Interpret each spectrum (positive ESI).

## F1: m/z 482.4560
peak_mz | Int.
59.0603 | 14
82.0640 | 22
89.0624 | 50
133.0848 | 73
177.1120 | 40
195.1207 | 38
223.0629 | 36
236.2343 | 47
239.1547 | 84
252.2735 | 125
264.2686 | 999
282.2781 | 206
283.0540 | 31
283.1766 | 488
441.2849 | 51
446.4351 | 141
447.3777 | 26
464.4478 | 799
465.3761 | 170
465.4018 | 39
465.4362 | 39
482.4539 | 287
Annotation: Lipid: Cer 18:1;O2/12:0 (C30H59NO3, [M+H]+). Eluted at 336 s.
Peaks: 482.4539: C30H60NO3+ (precursor) | 464.4478: C30H58NO2+ (H2O lost) | 446.4351: C30H56NO+ (2 H2O lost) | 282.2781: C18H36NO+ | 264.2686: C18H34N+

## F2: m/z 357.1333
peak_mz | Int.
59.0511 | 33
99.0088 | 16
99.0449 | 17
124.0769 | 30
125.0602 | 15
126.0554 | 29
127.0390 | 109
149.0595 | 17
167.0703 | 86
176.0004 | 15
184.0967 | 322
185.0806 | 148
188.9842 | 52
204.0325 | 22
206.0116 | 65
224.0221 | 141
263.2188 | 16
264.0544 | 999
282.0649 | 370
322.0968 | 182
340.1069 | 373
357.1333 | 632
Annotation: Level 2: topiramate | C12H21NO8S | [M+NH4]+ | CC1(C)OC2COC3(COS(N)(=O)=O)OC(C)(C)OC3C2O1 Stereochemistry is not determined. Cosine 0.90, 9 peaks. Eluted at 25 s.
Peaks: 357.1333: C12H25N2O8S+ (precursor) | 340.1069: C12H22NO8S+ (NH3 lost) | 322.0968: C12H20NO7S+ (H2O + NH3 lost) | 282.0649: C9H16NO7S+ (C3H9NO lost) | 264.0544: C9H14NO6S+ (C3H11NO2 lost) | 224.0221: C6H10NO6S+ (C6H15NO2 lost) | 185.0806: C9H13O4+ (C3H12N2O4S lost) | 184.0967: C9H14NO3+ (C3H11NO5S lost) | 167.0703: C9H11O3+ (C3H14N2O5S lost) | 127.0390: C6H7O3+

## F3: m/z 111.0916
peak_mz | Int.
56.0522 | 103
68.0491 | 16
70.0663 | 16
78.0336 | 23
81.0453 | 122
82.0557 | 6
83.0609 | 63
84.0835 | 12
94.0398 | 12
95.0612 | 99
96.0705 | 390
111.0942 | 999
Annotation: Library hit: 2-Ethyl-4-methyl-1H-imidazole; C6H10N2; [M+H]+; CCc1nc(C)c[nH]1. Stereochemistry is not determined. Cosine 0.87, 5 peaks. Eluted at 192 s.
Peaks: 95.0612: C5H7N2+ (CH4 lost) | 83.0609: C4H7N2+ (C2H4 lost) | 81.0453: C4H5N2+ (C2H6 lost)

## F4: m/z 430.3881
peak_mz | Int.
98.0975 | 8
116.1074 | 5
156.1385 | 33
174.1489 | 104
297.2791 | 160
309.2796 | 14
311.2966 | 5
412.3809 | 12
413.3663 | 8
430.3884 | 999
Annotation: Likely formula C25H51NO4 ([M+H]+, ion C25H52NO4+). (p = 0.98). Eluted at 251 s.
Peaks: 430.3884: C25H52NO4+ (precursor) | 412.3809: C25H50NO3+ (H2O lost) | 297.2791: C19H37O2+ (C6H15NO2 lost) | 174.1489: C9H20NO2+ | 156.1385: C9H18NO+ | 98.0975: C6H12N+
Candidates for C25H51NO4 [M+H]+, with the chance of each: CCCCCCCCCCCCCCCC(=O)OC(C)CN(CC(C)O)CC(C)O (in silico), p=17% | not listed, p=83%

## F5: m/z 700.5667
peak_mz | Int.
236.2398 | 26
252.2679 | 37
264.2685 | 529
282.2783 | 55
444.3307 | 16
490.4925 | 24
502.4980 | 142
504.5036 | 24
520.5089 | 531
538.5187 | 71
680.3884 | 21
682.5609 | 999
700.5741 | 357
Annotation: Tentative: HexCer 18:1;O2/16:0 (C40H77NO8, [M+H]+). Double-bond positions are not determined. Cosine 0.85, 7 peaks. Eluted at 376 s.
Peaks: 700.5741: C40H78NO8+ (precursor) | 682.5609: C40H76NO7+ (H2O lost) | 520.5089: C34H66NO2+ (C6H12O6 lost) | 502.4980: C34H64NO+ (C6H14O7 lost) | 282.2783: C18H36NO+ | 264.2685: C18H34N+ | 252.2679: C17H34N+

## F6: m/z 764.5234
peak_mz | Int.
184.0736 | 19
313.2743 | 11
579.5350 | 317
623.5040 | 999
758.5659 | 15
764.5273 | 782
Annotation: Fragments are those of a phosphatidylethanolamine. Mass fits PE 38:6, C43H74NO8P, as [M+H]+. Eluted at 383 s.
Peaks: 764.5273: C43H75NO8P+ (precursor) | 623.5040: C41H67O4+ (C2H8NO4P lost) | 579.5350: C37H71O4+ (C6H4NO4P lost)

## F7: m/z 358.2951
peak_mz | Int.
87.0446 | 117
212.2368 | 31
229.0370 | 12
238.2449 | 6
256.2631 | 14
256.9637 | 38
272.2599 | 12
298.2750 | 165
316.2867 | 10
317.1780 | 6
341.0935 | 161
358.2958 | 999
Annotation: Composition C20H40NO4+; not identified further. (p = 0.99). Eluted at 177 s.
Peaks: 358.2958: C20H40NO4+ (precursor) | 316.2867: C18H38NO3+ (C2H2O lost) | 298.2750: C18H36NO2+ (C2H4O2 lost) | 272.2599: C16H34NO2+ (C4H6O2 lost) | 256.2631: C16H34NO+ (C4H6O3 lost) | 212.2368: C14H30N+ (C6H10O4 lost) | 87.0446: C4H7O2+

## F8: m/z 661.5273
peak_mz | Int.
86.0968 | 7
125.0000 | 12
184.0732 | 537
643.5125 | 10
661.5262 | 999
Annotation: Likely formula C36H73N2O6P ([M+H]+, ion C36H74N2O6P+). (p = 0.99). Eluted at 292 s.
Peaks: 661.5262: C36H74N2O6P+ (precursor) | 184.0732: C5H15NO4P+

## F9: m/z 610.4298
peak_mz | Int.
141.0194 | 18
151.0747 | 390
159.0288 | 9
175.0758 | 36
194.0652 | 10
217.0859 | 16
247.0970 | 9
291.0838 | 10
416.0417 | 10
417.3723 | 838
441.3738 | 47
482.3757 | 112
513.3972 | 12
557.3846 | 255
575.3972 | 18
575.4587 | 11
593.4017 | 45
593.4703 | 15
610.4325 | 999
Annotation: Likely formula C34H56O8 ([M+NH4]+, ion C34H60NO8+). (p = 1.00). Eluted at 181 s.
Peaks: 610.4325: C34H60NO8+ (precursor) | 593.4017: C34H57O8+ (NH3 lost) | 557.3846: C34H53O6+ (2 H2O + NH3 lost) | 482.3757: C32H50O3+• | 441.3738: C30H49O2+ (C4H11NO6 lost) | 417.3723: C28H49O2+ (C6H11NO6 lost) | 175.0758: C11H11O2+ | 151.0747: C9H11O2+
Candidates for C34H56O8 [M+NH4]+, with the chance of each: Cc1c(OC2OC(C(=O)O)C(O)C(O)C2O)cc2c(c1C)OC(C)(CCCC(C)CCCC(C)CCCC(C)C)CC2 (in silico), p=19% | not listed, p=81%

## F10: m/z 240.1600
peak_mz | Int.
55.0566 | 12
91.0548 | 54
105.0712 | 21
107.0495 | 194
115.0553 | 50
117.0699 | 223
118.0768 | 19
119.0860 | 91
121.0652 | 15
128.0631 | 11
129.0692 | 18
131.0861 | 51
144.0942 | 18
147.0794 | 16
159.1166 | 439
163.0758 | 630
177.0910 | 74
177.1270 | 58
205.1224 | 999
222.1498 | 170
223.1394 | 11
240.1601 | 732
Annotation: Composition C13H22NO3+; not identified further. (p = 1.00). Eluted at 22 s.
Peaks: 240.1601: C13H22NO3+ (precursor) | 222.1498: C13H20NO2+ (H2O lost) | 205.1224: C13H17O2+ (H2O + NH3 lost) | 177.1270: C12H17O+ (CH5NO2 lost) | 177.0910: C11H13O2+ (C2H9NO lost) | 163.0758: C10H11O2+ (C3H11NO lost) | 159.1166: C12H15+ (CH7NO3 lost) | 131.0861: C10H11+ (C3H11NO3 lost) | 119.0860: C9H11+ (C4H11NO3 lost) | 117.0699: C9H9+ (C4H13NO3 lost) | 115.0553: C9H7+ (C4H15NO3 lost) | 107.0495: C7H7O+ (C6H15NO2 lost) | 91.0548: C7H7+ (C6H15NO3 lost)

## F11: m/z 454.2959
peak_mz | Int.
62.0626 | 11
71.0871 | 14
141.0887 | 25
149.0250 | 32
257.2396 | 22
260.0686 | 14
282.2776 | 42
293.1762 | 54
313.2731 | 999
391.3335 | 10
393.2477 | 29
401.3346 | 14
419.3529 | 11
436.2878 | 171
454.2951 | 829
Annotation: Composition C21H45NO7P+; not identified further. (p = 1.00). Eluted at 100 s.
Peaks: 454.2951: C21H45NO7P+ (precursor) | 313.2731: C19H37O3+ (C2H8NO4P lost) | 282.2776: C18H36NO+ (C3H9O6P lost)

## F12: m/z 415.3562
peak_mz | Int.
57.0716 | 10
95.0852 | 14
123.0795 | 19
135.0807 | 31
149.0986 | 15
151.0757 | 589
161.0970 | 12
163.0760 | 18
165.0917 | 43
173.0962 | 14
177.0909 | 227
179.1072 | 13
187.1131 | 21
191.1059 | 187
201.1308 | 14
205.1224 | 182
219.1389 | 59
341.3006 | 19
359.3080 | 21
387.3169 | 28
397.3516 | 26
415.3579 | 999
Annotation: Composition C28H47O2+; not identified further. (p = 0.99). Eluted at 308 s.
Peaks: 415.3579: C28H47O2+ (precursor) | 219.1389: C14H19O2+ (C14H28 lost) | 205.1224: C13H17O2+ | 191.1059: C12H15O2+ | 177.0909: C11H13O2+ | 165.0917: C10H13O2+ | 151.0757: C9H11O2+ | 135.0807: C9H11O+
Candidates for C28H46O2 [M+H]+, with the chance of each: CC(C)=CCCC(C)CCCC(C)CCCC1(C)CCc2cc(O)c(C)c(C)c2O1, p=15% | CC(C)=CCCC(C)CCCC(C)CCCC1(C)CCc2c(C)c(O)cc(C)c2O1, p=7% | not listed, p=78%

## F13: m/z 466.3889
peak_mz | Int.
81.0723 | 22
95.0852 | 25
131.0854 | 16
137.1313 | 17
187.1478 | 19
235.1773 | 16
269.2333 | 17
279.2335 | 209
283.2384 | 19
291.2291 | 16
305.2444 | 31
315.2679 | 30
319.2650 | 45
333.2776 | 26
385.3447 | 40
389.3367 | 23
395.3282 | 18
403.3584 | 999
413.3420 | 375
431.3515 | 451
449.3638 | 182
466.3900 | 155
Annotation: Composition C28H52NO4+; not identified further. (p = 1.00). Eluted at 124 s.
Peaks: 466.3900: C28H52NO4+ (precursor) | 449.3638: C28H49O4+ (NH3 lost) | 431.3515: C28H47O3+ (H2O + NH3 lost) | 413.3420: C28H45O2+ (2 H2O + NH3 lost) | 403.3584: C27H47O2+ (CH5NO2 lost) | 385.3447: C27H45O+ (CH7NO3 lost) | 319.2650: C21H35O2+ (C7H17NO2 lost) | 279.2335: C18H31O2+ (C10H21NO2 lost)

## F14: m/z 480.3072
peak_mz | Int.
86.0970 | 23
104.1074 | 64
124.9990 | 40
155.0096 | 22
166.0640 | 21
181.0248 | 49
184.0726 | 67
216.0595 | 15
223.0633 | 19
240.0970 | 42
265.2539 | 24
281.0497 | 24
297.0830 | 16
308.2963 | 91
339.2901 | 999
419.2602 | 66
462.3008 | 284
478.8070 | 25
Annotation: Composition C23H47NO7P+; not identified further. (p = 1.00). Eluted at 117 s.
Peaks: 462.3008: C23H45NO6P+ (H2O lost) | 339.2901: C21H39O3+ (C2H8NO4P lost) | 308.2963: C20H38NO+ (C3H9O6P lost) | 184.0726: C5H15NO4P+ | 124.9990: C2H6O4P+ | 104.1074: C5H14NO+

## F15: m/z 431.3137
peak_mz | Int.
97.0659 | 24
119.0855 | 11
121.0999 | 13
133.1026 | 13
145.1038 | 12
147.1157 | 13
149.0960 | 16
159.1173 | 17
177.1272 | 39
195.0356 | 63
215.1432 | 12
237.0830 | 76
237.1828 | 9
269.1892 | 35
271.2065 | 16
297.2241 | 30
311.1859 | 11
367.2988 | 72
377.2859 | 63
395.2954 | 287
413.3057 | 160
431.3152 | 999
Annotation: [M+H]+ of C27H42O4; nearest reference C12=CC(=O)CCC1(C)C1CCC3(C)C(C(C)CCCC(C)C(=O)O)CCC3C1C(O)C2, or a close isomer. The isomer CC(CCCC(C)C1CCC2C3C(O)C=C4CC(=O)CCC4(C)C3CCC12C)C(=O)O fits about as well. Eluted at 46 s.
Peaks: 431.3152: C27H43O4+ (precursor) | 413.3057: C27H41O3+ (H2O lost) | 395.2954: C27H39O2+ (2 H2O lost) | 377.2859: C27H37O+ (3 H2O lost) | 367.2988: C26H39O+ (CH2O2 + H2O lost) | 271.2065: C19H27O+ (C8H16O3 lost) | 269.1892: C19H25O+ (C8H18O3 lost) | 215.1432: C15H19O+ | 177.1272: C12H17O+ | 159.1173: C12H15+ | 149.0960: C10H13O+ | 119.0855: C9H11+ | 97.0659: C6H9O+

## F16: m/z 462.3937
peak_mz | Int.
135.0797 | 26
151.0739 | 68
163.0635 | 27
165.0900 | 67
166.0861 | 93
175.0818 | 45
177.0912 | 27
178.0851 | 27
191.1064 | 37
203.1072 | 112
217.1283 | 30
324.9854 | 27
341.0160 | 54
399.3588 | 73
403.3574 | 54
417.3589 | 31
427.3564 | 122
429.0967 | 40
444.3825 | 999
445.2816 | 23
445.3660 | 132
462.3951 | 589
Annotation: Composition C29H52NO3+; not identified further. (p = 0.99). Eluted at 254 s.
Peaks: 462.3951: C29H52NO3+ (precursor) | 445.3660: C29H49O3+ (NH3 lost) | 444.3825: C29H50NO2+ (H2O lost) | 427.3564: C29H47O2+ (H2O + NH3 lost) | 403.3574: C27H47O2+ (C2H5NO lost) | 203.1072: C13H15O2+ | 166.0861: C9H12NO2+

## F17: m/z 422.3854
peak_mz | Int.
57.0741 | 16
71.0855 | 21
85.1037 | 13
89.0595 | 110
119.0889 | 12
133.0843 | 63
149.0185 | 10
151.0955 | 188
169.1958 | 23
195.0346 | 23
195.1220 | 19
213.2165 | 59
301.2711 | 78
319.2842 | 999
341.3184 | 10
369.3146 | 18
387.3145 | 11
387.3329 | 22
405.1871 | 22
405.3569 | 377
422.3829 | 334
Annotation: Likely formula C23H48O5 ([M+NH4]+, ion C23H52NO5+). (p = 0.97). Eluted at 177 s.
Peaks: 422.3829: C23H52NO5+ (precursor) | 405.3569: C23H49O5+ (NH3 lost) | 319.2842: C18H39O4+ (C5H13NO lost)

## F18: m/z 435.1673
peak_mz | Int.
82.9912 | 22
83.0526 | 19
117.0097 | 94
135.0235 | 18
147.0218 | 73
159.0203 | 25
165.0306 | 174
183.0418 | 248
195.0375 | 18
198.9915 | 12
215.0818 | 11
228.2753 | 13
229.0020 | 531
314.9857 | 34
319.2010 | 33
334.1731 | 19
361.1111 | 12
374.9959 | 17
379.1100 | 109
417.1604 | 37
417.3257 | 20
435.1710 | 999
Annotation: Likely formula C19H32O7P2 ([M+H]+, ion C19H33O7P2+). (p = 0.93). Eluted at 120 s.
Peaks: 435.1710: C19H33O7P2+ (precursor) | 417.1604: C19H31O6P2+ (H2O lost) | 379.1100: C15H25O7P2+ (C4H8 lost) | 229.0020: C5H11O6P2+ | 165.0306: C5H10O4P+ | 159.0203: C6H8O3P+ | 147.0218: C5H8O3P+
Candidates for C19H32O7P2 [M+H]+, with the chance of each: CC(C)(C)c1ccc(OP2OCC(CO)(COP(O)O)CO2)c(C(C)(C)C)c1 (in silico), p=20% | not listed, p=80%

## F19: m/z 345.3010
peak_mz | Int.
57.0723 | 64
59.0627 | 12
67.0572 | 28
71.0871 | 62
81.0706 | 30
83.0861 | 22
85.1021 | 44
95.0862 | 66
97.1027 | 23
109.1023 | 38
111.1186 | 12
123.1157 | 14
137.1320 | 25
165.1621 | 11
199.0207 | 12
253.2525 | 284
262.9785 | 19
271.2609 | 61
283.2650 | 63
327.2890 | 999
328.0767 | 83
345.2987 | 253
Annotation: Composition C20H41O4+; not identified further. Likely class: Glycerolipids. (p = 1.00). Eluted at 193 s.
Peaks: 345.2987: C20H41O4+ (precursor) | 327.2890: C20H39O3+ (H2O lost) | 283.2650: C18H35O2+ (C2H6O2 lost) | 253.2525: C17H33O+ (C3H8O3 lost) | 95.0862: C7H11+ | 85.1021: C6H13+

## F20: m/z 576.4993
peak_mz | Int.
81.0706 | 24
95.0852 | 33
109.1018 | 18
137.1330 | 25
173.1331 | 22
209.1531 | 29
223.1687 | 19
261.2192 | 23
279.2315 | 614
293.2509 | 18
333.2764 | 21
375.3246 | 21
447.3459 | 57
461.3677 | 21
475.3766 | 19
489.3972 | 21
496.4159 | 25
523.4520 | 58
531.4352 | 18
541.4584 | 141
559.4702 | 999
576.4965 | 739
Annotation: Likely formula C36H62O4 ([M+NH4]+, ion C36H66NO4+). (p = 0.98). Eluted at 245 s.
Peaks: 576.4965: C36H66NO4+ (precursor) | 559.4702: C36H63O4+ (NH3 lost) | 523.4520: C36H59O2+ (2 H2O + NH3 lost) | 447.3459: C28H47O4+ (C8H19N lost) | 279.2315: C18H31O2+

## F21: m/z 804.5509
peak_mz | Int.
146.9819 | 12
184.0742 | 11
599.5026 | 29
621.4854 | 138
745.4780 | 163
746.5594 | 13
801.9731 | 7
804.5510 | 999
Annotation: Likely formula C44H80NO8P ([M+Na]+, ion C44H80NNaO8P+). (p = 0.91). Eluted at 368 s.
Peaks: 804.5510: C44H80NNaO8P+ (precursor) | 745.4780: C41H71NaO8P+ (C3H9N lost) | 146.9819: C2H5NaO4P+

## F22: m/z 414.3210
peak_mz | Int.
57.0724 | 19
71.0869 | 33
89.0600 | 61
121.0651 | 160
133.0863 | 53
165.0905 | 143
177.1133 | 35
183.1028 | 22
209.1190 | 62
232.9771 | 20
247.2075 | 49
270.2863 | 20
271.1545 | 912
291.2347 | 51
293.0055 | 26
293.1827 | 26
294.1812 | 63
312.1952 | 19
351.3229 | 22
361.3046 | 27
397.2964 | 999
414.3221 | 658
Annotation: Composition C23H44NO5+; not identified further. (p = 0.99). Eluted at 98 s.
Peaks: 414.3221: C23H44NO5+ (precursor) | 397.2964: C23H41O5+ (NH3 lost) | 271.1545: C14H23O5+ (C9H21N lost) | 209.1190: C12H17O3+ | 165.0905: C10H13O2+ | 121.0651: C8H9O+

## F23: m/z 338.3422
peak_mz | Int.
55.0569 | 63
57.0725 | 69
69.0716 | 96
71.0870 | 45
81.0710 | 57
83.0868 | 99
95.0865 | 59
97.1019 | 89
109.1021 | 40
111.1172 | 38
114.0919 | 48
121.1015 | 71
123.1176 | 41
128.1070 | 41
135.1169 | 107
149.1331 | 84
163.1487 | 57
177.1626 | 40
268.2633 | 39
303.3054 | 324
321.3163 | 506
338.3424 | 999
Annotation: Composition C22H44NO+; not identified further. Likely class: Fatty Acyls. (p = 1.00). Eluted at 276 s.
Peaks: 338.3424: C22H44NO+ (precursor) | 321.3163: C22H41O+ (NH3 lost) | 303.3054: C22H39+ (H2O + NH3 lost) | 268.2633: C17H34NO+ (C5H10 lost) | 163.1487: C12H19+ (C10H25NO lost) | 149.1331: C11H17+ (C11H27NO lost) | 135.1169: C10H15+ | 128.1070: C7H14NO+ | 123.1176: C9H15+ | 121.1015: C9H13+ | 114.0919: C6H12NO+ | 111.1172: C8H15+ | 109.1021: C8H13+ | 97.1019: C7H13+ | 95.0865: C7H11+ | 83.0868: C6H11+ | 81.0710: C6H9+

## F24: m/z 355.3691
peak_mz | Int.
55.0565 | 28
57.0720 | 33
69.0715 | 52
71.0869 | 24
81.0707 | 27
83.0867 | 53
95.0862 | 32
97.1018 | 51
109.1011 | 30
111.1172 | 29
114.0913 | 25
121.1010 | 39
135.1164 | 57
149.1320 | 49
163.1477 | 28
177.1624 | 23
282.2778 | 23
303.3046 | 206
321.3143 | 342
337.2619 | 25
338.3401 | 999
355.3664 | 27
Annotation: Tentative composition C22H47N2O+. (p = 0.81). Eluted at 276 s.
Peaks: 355.3664: C22H47N2O+ (precursor) | 338.3401: C22H44NO+ (NH3 lost) | 149.1320: C11H17+ | 135.1164: C10H15+ | 97.1018: C7H13+ | 83.0867: C6H11+

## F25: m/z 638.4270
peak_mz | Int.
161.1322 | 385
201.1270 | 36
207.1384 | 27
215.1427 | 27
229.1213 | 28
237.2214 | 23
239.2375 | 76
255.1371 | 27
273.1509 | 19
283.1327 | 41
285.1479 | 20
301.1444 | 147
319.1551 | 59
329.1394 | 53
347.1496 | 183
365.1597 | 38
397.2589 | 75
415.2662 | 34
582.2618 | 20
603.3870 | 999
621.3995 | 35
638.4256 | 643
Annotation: Likely formula C35H56O9 ([M+NH4]+, ion C35H60NO9+). (p = 0.92). Eluted at 215 s.
Peaks: 638.4256: C35H60NO9+ (precursor) | 603.3870: C35H55O8+ (H2O + NH3 lost) | 397.2589: C22H37O6+ | 347.1496: C19H23O6+ | 329.1394: C19H21O5+ | 319.1551: C18H23O5+ | 301.1444: C18H21O4+ | 283.1327: C18H19O3+ | 239.2375: C16H31O+ | 161.1322: C12H17+

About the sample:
Source: Homo sapiens
Sample: method: positive mode QTOF; clinical group: bipolar disorder (type I); material: fasted plasma
Project: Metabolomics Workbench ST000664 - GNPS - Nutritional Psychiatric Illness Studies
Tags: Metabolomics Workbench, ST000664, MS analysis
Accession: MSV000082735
